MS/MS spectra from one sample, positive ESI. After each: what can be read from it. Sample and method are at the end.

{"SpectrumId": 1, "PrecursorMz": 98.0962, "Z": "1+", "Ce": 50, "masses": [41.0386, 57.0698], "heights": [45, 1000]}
The ion is C6H12N+. RT = 1.0 min.
Annotated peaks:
57.0698 C4H9+ (C2H3N lost)
41.0386 C3H5+ (C3H7N lost)

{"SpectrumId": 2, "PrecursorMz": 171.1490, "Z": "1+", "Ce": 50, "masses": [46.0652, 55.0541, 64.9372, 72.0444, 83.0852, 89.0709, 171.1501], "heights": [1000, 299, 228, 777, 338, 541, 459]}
3-Cyclohexyl-1,1-dimethylurea, CN(C)C(=O)NC1CCCCC1; C9H18N2O, [M+H]+. No standard was run. Class: Organic carbonic acids and derivatives. RT = 1.0 min.
Structure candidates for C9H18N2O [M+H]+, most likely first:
3-Cyclohexyl-1,1-dimethylurea, CN(C)C(=O)NC1CCCCC1, p=92%
not listed, p=8%
Annotated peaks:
171.1501 C9H19N2O+ precursor
89.0709 C3H9N2O+ (C6H10 lost)
83.0852 C6H11+ (C3H8N2O lost)
72.0444 C3H6NO+ (C6H13N lost)
55.0541 C4H7+
46.0652 C2H8N+

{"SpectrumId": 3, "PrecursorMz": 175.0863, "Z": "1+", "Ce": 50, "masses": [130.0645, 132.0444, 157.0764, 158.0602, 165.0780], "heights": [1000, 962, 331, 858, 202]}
Ion C10H11N2O+, likely [M+H]+ of C10H10N2O; structure open. RT = 1.0 min.
Structure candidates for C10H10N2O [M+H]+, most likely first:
indole-3-acetamide, NC(=O)Cc1c[nH]c2ccccc12, p=11%
not listed, p=89%
Annotated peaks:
158.0602 C10H8NO+ (NH3 lost)
157.0764 C10H9N2+ (H2O lost)
132.0444 C8H6NO+ (C2H5N lost)
130.0645 C9H8N+ (CH3NO lost)

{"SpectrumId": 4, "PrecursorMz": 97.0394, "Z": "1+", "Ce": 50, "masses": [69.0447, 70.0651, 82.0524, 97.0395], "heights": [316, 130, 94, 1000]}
Ion C4H5N2O+, likely [M+H]+ of C4H4N2O; structure open. RT = 1.0 min.
Structure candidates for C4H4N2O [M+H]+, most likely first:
Pyrimidone, Oc1ncccn1, p=30%
not listed, p=70%
Annotated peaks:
97.0395 C4H5N2O+ precursor
69.0447 C3H5N2+ (CO lost)

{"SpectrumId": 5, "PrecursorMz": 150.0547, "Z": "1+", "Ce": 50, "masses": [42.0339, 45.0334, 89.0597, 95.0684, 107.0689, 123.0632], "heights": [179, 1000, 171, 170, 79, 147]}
The ion is C8H8NO2+. RT = 1.0 min.
Annotated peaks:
45.0334 C2H5O+
42.0339 C2H4N+

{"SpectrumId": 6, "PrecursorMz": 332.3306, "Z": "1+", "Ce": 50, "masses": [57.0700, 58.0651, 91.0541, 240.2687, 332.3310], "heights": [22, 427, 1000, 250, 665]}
The ion is C23H42N+. Class: Benzene and substituted derivatives. RT = 1.0 min.
Annotated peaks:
332.3310 C23H42N+ precursor
240.2687 C16H34N+ (C7H8 lost)
91.0541 C7H7+
58.0651 C3H8N+

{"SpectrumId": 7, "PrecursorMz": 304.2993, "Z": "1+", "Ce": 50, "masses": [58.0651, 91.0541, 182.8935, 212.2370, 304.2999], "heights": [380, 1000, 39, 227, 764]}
[M]+ of C21H38N: Benzododecinium, CCCCCCCCCCCC[N+](C)(C)Cc1ccccc1, or an isomer much like it. Class: Benzene and substituted derivatives. RT = 1.1 min.
Structure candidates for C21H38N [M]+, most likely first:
Benzododecinium, CCCCCCCCCCCC[N+](C)(C)Cc1ccccc1, p=97%
not listed, p=3%
Annotated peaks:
304.2999 C21H38N+ precursor
212.2370 C14H30N+ (C7H8 lost)
91.0541 C7H7+
58.0651 C3H8N+

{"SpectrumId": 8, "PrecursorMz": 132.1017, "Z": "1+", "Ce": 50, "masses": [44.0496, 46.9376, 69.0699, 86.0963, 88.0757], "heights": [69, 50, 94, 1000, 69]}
Ion C6H14NO2+, likely [M+H]+ of C6H13NO2; structure open. RT = 1.1 min.
Structure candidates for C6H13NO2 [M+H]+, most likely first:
Isoleucine, CCC(C)C(N)C(=O)O, p=30%
Leucine, CC(C)CC(N)C(=O)O, p=4%
not listed, p=66%
Annotated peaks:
88.0757 C4H10NO+ (C2H4O lost)
86.0963 C5H12N+ (CH2O2 lost)
69.0699 C5H9+ (CH5NO2 lost)
44.0496 C2H6N+ (C4H8O2 lost)

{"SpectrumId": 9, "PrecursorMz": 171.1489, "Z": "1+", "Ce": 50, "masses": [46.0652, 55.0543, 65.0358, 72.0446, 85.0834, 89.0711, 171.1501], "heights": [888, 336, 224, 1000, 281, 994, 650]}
3-Cyclohexyl-1,1-dimethylurea, CN(C)C(=O)NC1CCCCC1; C9H18N2O, [M+H]+. No standard was run. Class: Organic carbonic acids and derivatives. RT = 1.1 min.
Structure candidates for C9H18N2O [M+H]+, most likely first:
3-Cyclohexyl-1,1-dimethylurea, CN(C)C(=O)NC1CCCCC1, p=90%
not listed, p=10%
Annotated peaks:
171.1501 C9H19N2O+ precursor
89.0711 C3H9N2O+ (C6H10 lost)
72.0446 C3H6NO+ (C6H13N lost)
55.0543 C4H7+
46.0652 C2H8N+

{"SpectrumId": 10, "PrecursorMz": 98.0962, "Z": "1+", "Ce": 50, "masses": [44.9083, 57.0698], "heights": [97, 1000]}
The ion is C6H12N+. RT = 1.1 min.
Annotated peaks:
57.0698 C4H9+ (C2H3N lost)

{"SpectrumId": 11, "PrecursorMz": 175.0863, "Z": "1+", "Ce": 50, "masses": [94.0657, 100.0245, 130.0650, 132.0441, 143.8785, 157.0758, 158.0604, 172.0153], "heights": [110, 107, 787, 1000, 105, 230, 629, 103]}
Ion C10H11N2O+, likely [M+H]+ of C10H10N2O; structure open. RT = 1.1 min.
Annotated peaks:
158.0604 C10H8NO+ (NH3 lost)
157.0758 C10H9N2+ (H2O lost)
132.0441 C8H6NO+ (C2H5N lost)
130.0650 C9H8N+ (CH3NO lost)
94.0657 C6H8N+ (C4H3NO lost)

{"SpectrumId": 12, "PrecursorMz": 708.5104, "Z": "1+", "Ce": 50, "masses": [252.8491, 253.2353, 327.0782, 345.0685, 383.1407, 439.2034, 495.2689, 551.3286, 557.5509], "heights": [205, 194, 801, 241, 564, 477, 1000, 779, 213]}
No annotation. RT = 1.1 min

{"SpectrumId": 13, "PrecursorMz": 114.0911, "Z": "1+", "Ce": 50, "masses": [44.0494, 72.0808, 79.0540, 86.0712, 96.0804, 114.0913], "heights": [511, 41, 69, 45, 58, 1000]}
The ion is C6H12NO+. RT = 1.1 min.
Annotated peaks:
114.0913 C6H12NO+ precursor
96.0804 C6H10N+ (H2O lost)
79.0540 C6H7+ (H2O + NH3 lost)
72.0808 C4H10N+ (C2H2O lost)
44.0494 C2H6N+ (C4H6O lost)

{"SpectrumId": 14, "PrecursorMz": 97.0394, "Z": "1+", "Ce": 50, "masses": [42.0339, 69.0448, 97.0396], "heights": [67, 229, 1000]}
Ion C4H5N2O+, likely [M+H]+ of C4H4N2O; structure open. RT = 1.1 min.
Structure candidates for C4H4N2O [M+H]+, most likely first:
1H-imidazole-5-carbaldehyde, O=Cc1cnc[nH]1, p=49%
not listed, p=51%
Annotated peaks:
97.0396 C4H5N2O+ precursor
69.0448 C3H5N2+ (CO lost)
42.0339 C2H4N+ (C2HNO lost)

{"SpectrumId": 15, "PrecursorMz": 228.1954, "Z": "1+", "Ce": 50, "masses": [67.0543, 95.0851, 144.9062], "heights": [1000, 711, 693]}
The ion is C13H26NO2+. RT = 1.1 min.
Annotated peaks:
95.0851 C7H11+
67.0543 C5H7+

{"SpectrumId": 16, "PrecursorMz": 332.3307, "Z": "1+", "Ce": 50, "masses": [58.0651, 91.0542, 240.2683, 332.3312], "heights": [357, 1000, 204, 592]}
The ion is C23H42N+. Class: Benzene and substituted derivatives. RT = 1.1 min.
Annotated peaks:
332.3312 C23H42N+ precursor
240.2683 C16H34N+ (C7H8 lost)
91.0542 C7H7+
58.0651 C3H8N+

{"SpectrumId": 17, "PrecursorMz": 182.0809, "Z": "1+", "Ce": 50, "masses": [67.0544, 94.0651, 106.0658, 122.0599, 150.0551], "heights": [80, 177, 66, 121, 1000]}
Ion C9H12NO3+, likely [M+H]+ of C9H11NO3; structure open. RT = 1.1 min.
Structure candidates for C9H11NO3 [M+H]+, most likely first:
3-hydroxy-5-(methoxymethyl)-2-methylpyridine-4-carbaldehyde, COCc1cnc(C)c(O)c1C=O, p=13%
1-methoxy-6-methyl-1,3-dihydrofuro[3,4-c]pyridin-7-ol, COC1OCc2cnc(C)c(O)c21, p=7%
not listed, p=80%
Annotated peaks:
150.0551 C8H8NO2+ (CH4O lost)
122.0599 C7H8NO+ (C2H4O2 lost)
106.0658 C7H8N+ (C2H4O3 lost)
94.0651 C6H8N+ (C3H4O3 lost)
67.0544 C5H7+

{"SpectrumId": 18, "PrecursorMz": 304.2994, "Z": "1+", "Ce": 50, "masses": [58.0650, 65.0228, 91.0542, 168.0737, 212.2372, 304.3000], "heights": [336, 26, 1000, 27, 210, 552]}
The ion is C21H38N+. Class: Benzene and substituted derivatives. RT = 1.1 min.
Annotated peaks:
304.3000 C21H38N+ precursor
212.2372 C14H30N+ (C7H8 lost)
91.0542 C7H7+
58.0650 C3H8N+

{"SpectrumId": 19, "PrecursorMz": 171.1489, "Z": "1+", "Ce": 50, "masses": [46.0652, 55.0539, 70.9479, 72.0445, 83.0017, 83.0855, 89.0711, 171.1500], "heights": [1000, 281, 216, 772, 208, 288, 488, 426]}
3-Cyclohexyl-1,1-dimethylurea, CN(C)C(=O)NC1CCCCC1; C9H18N2O, [M+H]+. No standard was run. Class: Organic carbonic acids and derivatives. RT = 1.1 min.
Structure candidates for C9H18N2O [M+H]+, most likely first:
3-Cyclohexyl-1,1-dimethylurea, CN(C)C(=O)NC1CCCCC1, p=92%
not listed, p=8%
Annotated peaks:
171.1500 C9H19N2O+ precursor
89.0711 C3H9N2O+ (C6H10 lost)
83.0855 C6H11+ (C3H8N2O lost)
72.0445 C3H6NO+ (C6H13N lost)
55.0539 C4H7+
46.0652 C2H8N+

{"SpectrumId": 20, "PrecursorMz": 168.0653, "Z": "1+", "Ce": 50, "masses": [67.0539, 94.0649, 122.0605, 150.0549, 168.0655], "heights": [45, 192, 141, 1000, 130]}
Ion C8H10NO3+, likely [M+H]+ of C8H9NO3; structure open. Class: Pyridines and derivatives. RT = 1.2 min.
Structure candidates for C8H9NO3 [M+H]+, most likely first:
Pyridoxal, Cc1ncc(CO)c(C=O)c1O, p=15%
not listed, p=85%
Annotated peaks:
168.0655 C8H10NO3+ precursor
150.0549 C8H8NO2+ (H2O lost)
122.0605 C7H8NO+ (CH2O2 lost)
94.0649 C6H8N+ (C2H2O3 lost)
67.0539 C5H7+

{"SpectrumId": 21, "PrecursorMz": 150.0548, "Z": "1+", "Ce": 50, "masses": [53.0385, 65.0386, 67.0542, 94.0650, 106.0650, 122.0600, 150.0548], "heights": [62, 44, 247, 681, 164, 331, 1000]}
The ion is C8H8NO2+. Class: Pyridines and derivatives. RT = 1.2 min.
Annotated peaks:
150.0548 C8H8NO2+ precursor
122.0600 C7H8NO+ (CO lost)
106.0650 C7H8N+ (CO2 lost)
94.0650 C6H8N+ (C2O2 lost)
67.0542 C5H7+ (C3HNO2 lost)
65.0386 C5H5+ (C3H3NO2 lost)
53.0385 C4H5+ (C4H3NO2 lost)

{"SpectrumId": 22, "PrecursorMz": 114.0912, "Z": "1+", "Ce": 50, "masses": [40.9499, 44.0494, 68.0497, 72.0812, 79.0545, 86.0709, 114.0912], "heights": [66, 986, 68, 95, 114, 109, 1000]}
The ion is C6H12NO+. RT = 1.2 min.
Annotated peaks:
114.0912 C6H12NO+ precursor
79.0545 C6H7+ (H2O + NH3 lost)
72.0812 C4H10N+ (C2H2O lost)
68.0497 C4H6N+ (C2H6O lost)
44.0494 C2H6N+ (C4H6O lost)

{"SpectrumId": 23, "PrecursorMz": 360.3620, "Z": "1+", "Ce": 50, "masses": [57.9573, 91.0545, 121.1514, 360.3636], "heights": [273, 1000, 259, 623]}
The ion is C25H46N+. Class: Benzene and substituted derivatives. RT = 1.2 min.
Annotated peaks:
360.3636 C25H46N+ precursor
91.0545 C7H7+

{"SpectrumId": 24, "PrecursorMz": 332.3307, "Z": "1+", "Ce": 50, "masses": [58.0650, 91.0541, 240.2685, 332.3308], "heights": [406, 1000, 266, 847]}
[M]+ of C23H42N: Benzyl-dimethyl-tetradecylammonium, CCCCCCCCCCCCCC[N+](C)(C)Cc1ccccc1, or an isomer much like it. Class: Benzene and substituted derivatives. RT = 1.2 min.
Structure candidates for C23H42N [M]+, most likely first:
Benzyl-dimethyl-tetradecylammonium, CCCCCCCCCCCCCC[N+](C)(C)Cc1ccccc1, p=97%
not listed, p=3%
Annotated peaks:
332.3308 C23H42N+ precursor
240.2685 C16H34N+ (C7H8 lost)
91.0541 C7H7+
58.0650 C3H8N+

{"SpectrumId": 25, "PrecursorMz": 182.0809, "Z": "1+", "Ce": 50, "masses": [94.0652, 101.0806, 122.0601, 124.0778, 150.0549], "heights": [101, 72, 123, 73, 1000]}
Ion C9H12NO3+, likely [M+H]+ of C9H11NO3; structure open. RT = 1.2 min.
Structure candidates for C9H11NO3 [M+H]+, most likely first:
3-hydroxy-5-(methoxymethyl)-2-methylpyridine-4-carbaldehyde, COCc1cnc(C)c(O)c1C=O, p=13%
1-methoxy-6-methyl-1,3-dihydrofuro[3,4-c]pyridin-7-ol, COC1OCc2cnc(C)c(O)c21, p=7%
not listed, p=80%
Annotated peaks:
150.0549 C8H8NO2+ (CH4O lost)
122.0601 C7H8NO+ (C2H4O2 lost)
94.0652 C6H8N+ (C3H4O3 lost)

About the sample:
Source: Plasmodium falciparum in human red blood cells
Acquired on: Thermo Orbitrap Exploris 240
Sample: material: red blood cells; time: 12 h; strain: PfD7-GFP; health: infected; treatment: vehicle (DMSO); chromatography: HILIC; Atlantis Premier BEH Z-HILIC (100 x 2.1mm, 1.7um)
Data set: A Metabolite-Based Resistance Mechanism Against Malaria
